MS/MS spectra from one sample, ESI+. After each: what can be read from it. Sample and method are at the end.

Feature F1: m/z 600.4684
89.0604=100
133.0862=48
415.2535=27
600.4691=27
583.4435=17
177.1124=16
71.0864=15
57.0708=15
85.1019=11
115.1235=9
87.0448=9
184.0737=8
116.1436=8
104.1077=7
The ion is C30H66NO10+. Likely class: Organooxygen compounds. RT = 1.6 min.
Fragment ions: 57.0708 C4H9+; 71.0864 C5H11+; 85.1019 C6H13+; 87.0448 C4H7O2+; 89.0604 C4H9O2+; 133.0862 C6H13O3+; 177.1124 C8H17O4+; 415.2535 C18H39O10+; 583.4435 C30H63O10+ (loss of NH3); 600.4691 precursor

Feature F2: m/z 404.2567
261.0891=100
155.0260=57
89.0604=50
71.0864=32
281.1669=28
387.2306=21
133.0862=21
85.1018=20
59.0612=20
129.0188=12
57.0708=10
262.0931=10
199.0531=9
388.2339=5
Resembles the [M+NH4]+ spectrum of MG 18:3 (m/z 370.2952); the precursor differs by +Cl -H. Likely C21H35ClO4, observed as [M+NH4]+. The formula is firmer than the structure. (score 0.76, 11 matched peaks). RT = 1.6 min.
Fragment ions: 57.0708 C4H9+; 71.0864 C5H11+; 85.1018 C6H13+; 155.0260 C8H8ClO+; 199.0531 C10H12ClO2+; 261.0891 C12H18ClO4+

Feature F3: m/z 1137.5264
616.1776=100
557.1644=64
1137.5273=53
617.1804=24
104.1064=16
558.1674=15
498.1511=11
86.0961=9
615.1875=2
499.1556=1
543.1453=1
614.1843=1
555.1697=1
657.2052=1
No annotation. RT = 1.6 min

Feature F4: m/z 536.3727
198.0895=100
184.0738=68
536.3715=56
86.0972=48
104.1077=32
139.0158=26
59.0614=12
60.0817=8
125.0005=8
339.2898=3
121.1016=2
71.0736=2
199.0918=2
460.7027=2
[M+H]+ of LPC 19:1, C27H54NO7P (rule-based lipid annotation). RT = 1.8 min.
Fragment ions: 60.0817 C3H10N+; 86.0972 C5H12N+; 104.1077 C5H14NO+; 125.0005 C2H6O4P+; 139.0158 C3H8O4P+; 184.0738 C5H15NO4P+; 198.0895 C6H17NO4P+; 536.3715 precursor

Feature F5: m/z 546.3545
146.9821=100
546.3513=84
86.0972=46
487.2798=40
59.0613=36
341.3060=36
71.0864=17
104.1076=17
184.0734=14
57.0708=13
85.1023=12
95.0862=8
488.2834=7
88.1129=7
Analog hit: LPC 16:0 | [M+Na]+ | delta +28.0313 | +C2H4. So [M+Na]+ of C26H54NO7P. Probably C2H4 more (chain two carbons longer, or two methyls); the site is not known. The scaffold is a hypothesis. RT = 2.0 min.
Fragment ions: 57.0708 C4H9+; 71.0864 C5H11+; 85.1023 C6H13+; 86.0972 C5H12N+; 88.1129 C5H14N+; 95.0862 C7H11+; 104.1076 C5H14NO+; 146.9821 C2H5NaO4P+; 341.3060 C21H41O3+; 487.2798 C23H45NaO7P+ (loss of C3H9N); 546.3513 precursor

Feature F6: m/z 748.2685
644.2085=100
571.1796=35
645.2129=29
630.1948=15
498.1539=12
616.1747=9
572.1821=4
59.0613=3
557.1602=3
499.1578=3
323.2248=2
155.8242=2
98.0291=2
Unknown. RT = 2.4 min

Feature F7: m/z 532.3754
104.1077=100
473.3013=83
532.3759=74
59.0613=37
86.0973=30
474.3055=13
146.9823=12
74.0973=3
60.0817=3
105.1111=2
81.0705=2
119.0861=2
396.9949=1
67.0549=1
Ion C26H56NNaO6P+, likely [M+Na]+ of C26H56NO6P; structure open. Likely class: Glycerophospholipids. RT = 2.6 min.
Fragment ions: 86.0973 C5H12N+; 104.1077 C5H14NO+; 146.9823 C2H5NaO4P+; 473.3013 C23H47NaO6P+ (loss of C3H9N); 532.3759 precursor

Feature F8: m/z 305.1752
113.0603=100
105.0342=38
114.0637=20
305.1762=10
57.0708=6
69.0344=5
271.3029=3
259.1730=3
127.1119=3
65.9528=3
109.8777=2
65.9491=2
The ion is C18H25O4+. Possibly formed in the source. RT = 2.9 min.
Fragment ions: 57.0708 C4H9+; 69.0344 C4H5O+; 105.0342 C7H5O+; 113.0603 C6H9O2+; 305.1762 precursor

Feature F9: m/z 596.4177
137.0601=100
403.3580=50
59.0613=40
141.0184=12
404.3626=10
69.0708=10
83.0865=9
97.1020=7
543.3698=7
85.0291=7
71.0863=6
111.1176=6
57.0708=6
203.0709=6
Ion C33H58NO8+, likely [M+NH4]+ of C33H54O8; structure open. RT = 3.3 min.
Fragment ions: 57.0708 C4H9+; 69.0708 C5H9+; 71.0863 C5H11+; 83.0865 C6H11+; 85.0291 C4H5O2+; 97.1020 C7H13+; 111.1176 C8H15+; 137.0601 C8H9O2+; 141.0184 C6H5O4+; 203.0709 C12H11O3+; 403.3580 C27H47O2+; 543.3698 C33H51O6+ (loss of 2 H2O + NH3)

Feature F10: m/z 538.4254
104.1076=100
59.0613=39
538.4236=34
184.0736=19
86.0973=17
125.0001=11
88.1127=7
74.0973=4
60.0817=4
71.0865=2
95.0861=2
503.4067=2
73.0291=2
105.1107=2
The ion is C28H61NO6P+. RT = 3.6 min.
Fragment ions: 60.0817 C3H10N+; 74.0973 C4H12N+; 86.0973 C5H12N+; 88.1127 C5H14N+; 104.1076 C5H14NO+; 125.0001 C2H6O4P+; 184.0736 C5H15NO4P+; 538.4236 precursor

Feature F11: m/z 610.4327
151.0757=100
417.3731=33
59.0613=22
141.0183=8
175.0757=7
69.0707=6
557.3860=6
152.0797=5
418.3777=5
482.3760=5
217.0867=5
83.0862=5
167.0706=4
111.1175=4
Ion C34H60NO8+, likely [M+NH4]+ of C34H56O8; structure open. Likely class: Prenol lipids. RT = 3.6 min.
Fragment ions: 69.0707 C5H9+; 83.0862 C6H11+; 141.0183 C6H5O4+; 151.0757 C9H11O2+; 167.0706 C9H11O3+; 175.0757 C11H11O2+; 217.0867 C13H13O3+; 417.3731 C28H49O2+; 557.3860 C34H53O6+ (loss of 2 H2O + NH3)
Ranked candidates for C34H56O8 [M+NH4]+: Cc1c(OC2OC(C(=O)O)C(O)C(O)C2O)cc2c(c1C)OC(C)(CCCC(C)CCCC(C)CCCC(C)C)CC2 (in silico), p=11%; not listed, p=89%

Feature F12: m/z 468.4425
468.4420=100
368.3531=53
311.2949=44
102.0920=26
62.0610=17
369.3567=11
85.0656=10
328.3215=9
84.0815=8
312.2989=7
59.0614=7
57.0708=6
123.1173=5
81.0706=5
Ion C29H58NO3+, likely [M+H]+ of C29H57NO3; structure open. RT = 4.1 min.
Fragment ions: 57.0708 C4H9+; 62.0610 C2H8NO+; 81.0706 C6H9+; 84.0815 C5H10N+; 85.0656 C5H9O+; 102.0920 C5H12NO+; 123.1173 C9H15+; 311.2949 C20H39O2+; 328.3215 C20H42NO2+; 368.3531 C23H46NO2+; 468.4420 precursor
Ranked candidates for C29H57NO3 [M+H]+: CCCCCCCCCCCCCCCCCC(=O)OCCN1C(C)(C)CC(O)CC1(C)C, p=49%; not listed, p=51%

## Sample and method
Organism: Homo sapiens
Extract: chloroform/methanol (2:1)
Material: plasma
Study: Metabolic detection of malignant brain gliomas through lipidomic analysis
Keywords: Malignant brain gliomas, Lipidomics
